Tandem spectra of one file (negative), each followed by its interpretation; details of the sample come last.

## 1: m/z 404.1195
peak 59.014 I=0.38 C2H3O2-
peak 61.988 I=1.00
peak 71.014 I=0.09 C3H3O2-
peak 89.024 I=0.09 C3H5O3-
peak 101.024 I=0.06 C4H5O3-
peak 119.035 I=0.03
peak 140.071 I=0.05 C7H10NO2-
peak 143.046 I=0.04
peak 183.103 I=0.04
peak 306.076 I=0.06
What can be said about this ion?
The ion is best explained as C16H22NO11-. CE 27.5.

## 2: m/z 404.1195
peak 59.014 I=0.38 C2H3O2-
peak 61.988 I=1.00
peak 71.014 I=0.09 C3H3O2-
peak 89.024 I=0.09 C3H5O3-
peak 101.024 I=0.06 C4H5O3-
peak 119.035 I=0.03
peak 140.071 I=0.05 C7H10NO2-
peak 143.046 I=0.04
peak 183.103 I=0.04
peak 306.076 I=0.06
What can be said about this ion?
Precursor ion composition C16H22NO11-; no structure assigned. CE 27.5.

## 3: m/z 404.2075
peak 61.988 I=0.18
peak 125.097 I=0.18 C8H13O-
peak 148.077 I=0.61 C9H10NO-
peak 150.092 I=0.04 C9H12NO-
peak 189.079 I=0.06
peak 231.175 I=0.09 C16H23O-
peak 275.165 I=0.10
peak 300.161 I=0.04 C18H22NO3-
peak 318.171 I=0.30 C18H24NO4- (C4H6O2 lost)
peak 404.207 I=1.00 precursor
What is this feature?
The ion is C22H30NO6-. Estimated probability 0.98. CE 27.5.

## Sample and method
Organism listed for the study: Robinia pseudoacacia
Mass spectrometer: Q Exactive
Title: Reference metabolome of Robinia pseudoacacia, several tissues, redundant spectra removed
